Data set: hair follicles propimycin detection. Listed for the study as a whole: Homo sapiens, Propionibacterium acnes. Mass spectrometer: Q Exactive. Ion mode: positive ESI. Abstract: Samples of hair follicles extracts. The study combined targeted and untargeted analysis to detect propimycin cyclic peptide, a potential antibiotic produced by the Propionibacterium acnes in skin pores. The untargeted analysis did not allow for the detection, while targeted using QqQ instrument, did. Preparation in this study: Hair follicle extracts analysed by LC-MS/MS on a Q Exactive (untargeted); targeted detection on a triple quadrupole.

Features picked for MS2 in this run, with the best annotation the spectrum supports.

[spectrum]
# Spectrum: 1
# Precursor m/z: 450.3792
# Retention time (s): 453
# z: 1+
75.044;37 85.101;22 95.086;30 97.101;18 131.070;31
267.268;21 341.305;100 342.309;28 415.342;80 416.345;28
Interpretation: C24H52NO6+; most likely C24H48O6 as [M+NH4]+. No structure assigned. Likely class: Glycerolipids. (p = 0.98).
Peak formulas, by exact mass: 75.044 = C3H7O2+; 85.101 = C6H13+; 95.086 = C7H11+; 97.101 = C7H13+; 131.070 = C6H11O3+; 341.305 = C21H41O3+; 415.342 = C24H47O5+
Possible structures for C24H48O6 [M+NH4]+ (probability): 3-(2,3-Dihydroxypropoxy)-2-hydroxypropyl stearate, CCCCCCCCCCCCCCCCCC(=O)OCC(O)COCC(O)CO (49%); CCCCCCCCCCCCCCCCCC(=O)OC(CO)COCC(O)CO (9%); CC(C)CCCCCCCCCCCCCCC(=O)OCC(O)COCC(O)CO (7%); [2-(2,3-dihydroxypropoxy)-3-hydroxypropyl] octadecanoate, CCCCCCCCCCCCCCCCCC(=O)OCC(CO)OCC(O)CO (4%); none of these (31%)

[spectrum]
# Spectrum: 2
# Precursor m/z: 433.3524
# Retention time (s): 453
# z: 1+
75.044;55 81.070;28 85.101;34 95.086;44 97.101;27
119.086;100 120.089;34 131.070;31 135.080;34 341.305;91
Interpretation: C24H49O6+; most likely C24H48O6 as [M+H]+. No structure assigned. (p = 0.94).
Peak formulas, by exact mass: 75.044 = C3H7O2+; 81.070 = C6H9+; 85.101 = C6H13+; 95.086 = C7H11+; 97.101 = C7H13+; 119.086 = C9H11+; 131.070 = C6H11O3+; 135.080 = C9H11O+; 341.305 = C21H41O3+
Possible structures for C24H48O6 [M+H]+ (probability): 3-(2,3-Dihydroxypropoxy)-2-hydroxypropyl stearate, CCCCCCCCCCCCCCCCCC(=O)OCC(O)COCC(O)CO (53%); CCCCCCCCCCCCCCCCCC(=O)OC(CO)COCC(O)CO (7%); CC(C)CCCCCCCCCCCCCCC(=O)OCC(O)COCC(O)CO (5%); none of these (35%)

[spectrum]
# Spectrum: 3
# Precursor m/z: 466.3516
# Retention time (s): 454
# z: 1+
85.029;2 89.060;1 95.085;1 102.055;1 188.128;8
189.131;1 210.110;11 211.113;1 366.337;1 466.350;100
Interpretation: C25H49NNaO5+; most likely C25H49NO5 as [M+Na]+. No structure assigned. (p = 0.97).
Peak formulas, by exact mass: 85.029 = C4H5O2+; 95.085 = C7H11+; 102.055 = C4H8NO2+; 188.128 = C9H18NO3+; 210.110 = C9H17NNaO3+; 366.337 = C23H44NO2+; 466.350 = C25H49NNaO5+ (precursor)
Possible structures for C25H49NO5 [M+Na]+ (probability): CCCCCCCCCCCCCCCC(=O)OCC(C)(C)C(O)C(=O)NCCCO (38%); (2-acetamido-3,3-diethoxypropyl) hexadecanoate, CCCCCCCCCCCCCCCC(=O)OCC(NC(C)=O)C(OCC)OCC (4%); CCCCCCCCCCCCCCCC(=O)OCCCNC(=O)C(O)C(C)(C)CO (in silico) (3%); CCCCCCCCCCCCCCCC(=O)OCC(CO)OC(=O)CCCN(C)C (3%); none of these (52%)

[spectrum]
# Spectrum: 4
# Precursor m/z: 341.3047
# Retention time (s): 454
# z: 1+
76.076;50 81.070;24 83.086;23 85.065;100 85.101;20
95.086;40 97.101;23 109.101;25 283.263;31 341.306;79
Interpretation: The ion is C21H41O3+. (p = 0.99).
Peak formulas, by exact mass: 81.070 = C6H9+; 83.086 = C6H11+; 85.065 = C5H9O+; 85.101 = C6H13+; 95.086 = C7H11+; 97.101 = C7H13+; 109.101 = C8H13+; 283.263 = C18H35O2+; 341.306 = C21H41O3+ (precursor)

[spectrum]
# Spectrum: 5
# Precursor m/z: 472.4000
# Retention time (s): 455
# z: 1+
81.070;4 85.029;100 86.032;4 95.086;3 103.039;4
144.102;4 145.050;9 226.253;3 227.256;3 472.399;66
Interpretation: Lipid: CAR 20:0;O (C27H53NO5, [M+H]+).
Peak formulas, by exact mass: 85.029 = C4H5O2+; 144.102 = C7H14NO2+; 145.050 = C6H9O4+; 472.399 = C27H54NO5+ (precursor)

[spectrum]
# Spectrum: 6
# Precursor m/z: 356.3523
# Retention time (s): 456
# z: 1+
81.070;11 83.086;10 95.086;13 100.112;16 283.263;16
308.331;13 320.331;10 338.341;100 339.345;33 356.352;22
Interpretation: C22H46NO2+; most likely C22H45NO2 as [M+H]+. No structure assigned. (p = 0.93).
Peak formulas, by exact mass: 81.070 = C6H9+; 83.086 = C6H11+; 95.086 = C7H11+; 100.112 = C6H14N+; 283.263 = C18H35O2+; 308.331 = C21H42N+; 320.331 = C22H42N+; 338.341 = C22H44NO+; 356.352 = C22H46NO2+ (precursor)

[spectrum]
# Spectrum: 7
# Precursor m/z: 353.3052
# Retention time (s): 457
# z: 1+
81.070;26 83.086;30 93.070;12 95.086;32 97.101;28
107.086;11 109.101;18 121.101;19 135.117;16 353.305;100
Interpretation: The ion is C22H41O3+. (p = 0.99).
Peak formulas, by exact mass: 81.070 = C6H9+; 83.086 = C6H11+; 93.070 = C7H9+; 95.086 = C7H11+; 97.101 = C7H13+; 107.086 = C8H11+; 109.101 = C8H13+; 135.117 = C10H15+; 353.305 = C22H41O3+ (precursor)

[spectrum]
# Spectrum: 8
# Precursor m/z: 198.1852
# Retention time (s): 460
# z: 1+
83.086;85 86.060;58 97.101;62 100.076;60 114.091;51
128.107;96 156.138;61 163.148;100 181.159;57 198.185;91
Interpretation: The ion is C12H24NO+. Possibly formed in the source. (p = 1.00).
Peak formulas, by exact mass: 83.086 = C6H11+; 86.060 = C4H8NO+; 97.101 = C7H13+; 100.076 = C5H10NO+; 114.091 = C6H12NO+; 128.107 = C7H14NO+; 156.138 = C9H18NO+; 163.148 = C12H19+; 181.159 = C12H21O+; 198.185 = C12H24NO+ (precursor)

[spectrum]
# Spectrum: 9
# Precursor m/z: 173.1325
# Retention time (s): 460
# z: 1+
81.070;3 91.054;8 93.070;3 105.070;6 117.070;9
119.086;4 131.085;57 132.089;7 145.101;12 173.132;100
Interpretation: The ion is C13H17+. (p = 0.99).
Peak formulas, by exact mass: 81.070 = C6H9+; 91.054 = C7H7+; 93.070 = C7H9+; 105.070 = C8H9+; 117.070 = C9H9+; 119.086 = C9H11+; 131.085 = C10H11+; 145.101 = C11H13+; 173.132 = C13H17+ (precursor)

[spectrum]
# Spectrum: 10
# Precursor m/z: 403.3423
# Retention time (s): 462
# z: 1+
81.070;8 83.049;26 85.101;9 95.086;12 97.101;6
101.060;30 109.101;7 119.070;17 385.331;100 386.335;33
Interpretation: C23H47O5+; most likely C23H46O5 as [M+H]+. No structure assigned. (p = 1.00).
Peak formulas, by exact mass: 81.070 = C6H9+; 83.049 = C5H7O+; 85.101 = C6H13+; 95.086 = C7H11+; 97.101 = C7H13+; 101.060 = C5H9O2+; 109.101 = C8H13+; 119.070 = C5H11O3+; 385.331 = C23H45O4+

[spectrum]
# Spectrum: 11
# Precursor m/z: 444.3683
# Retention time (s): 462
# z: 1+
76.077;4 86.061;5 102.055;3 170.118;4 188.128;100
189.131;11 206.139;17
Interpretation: C25H50NO5+; most likely C25H49NO5 as [M+H]+. No structure assigned. Likely class: Fatty Acyls. (p = 0.99).
Peak formulas, by exact mass: 188.128 = C9H18NO3+; 206.139 = C9H20NO4+
Possible structures for C25H49NO5 [M+H]+ (probability): CCCCCCCCCCCCCCCC(=O)OCCCNC(=O)C(O)C(C)(C)CO (in silico) (21%); CCCCCCCCCCCCCCCC(=O)OCC(C)(C)C(O)C(=O)NCCCO (6%); none of these (73%)

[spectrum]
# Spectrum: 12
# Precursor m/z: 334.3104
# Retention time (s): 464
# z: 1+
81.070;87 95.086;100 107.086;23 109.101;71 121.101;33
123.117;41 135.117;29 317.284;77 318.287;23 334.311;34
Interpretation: Ion formula probably C22H40NO+. (p = 0.80).
Peak formulas, by exact mass: 81.070 = C6H9+; 95.086 = C7H11+; 107.086 = C8H11+; 109.101 = C8H13+; 135.117 = C10H15+; 317.284 = C22H37O+; 334.311 = C22H40NO+ (precursor)
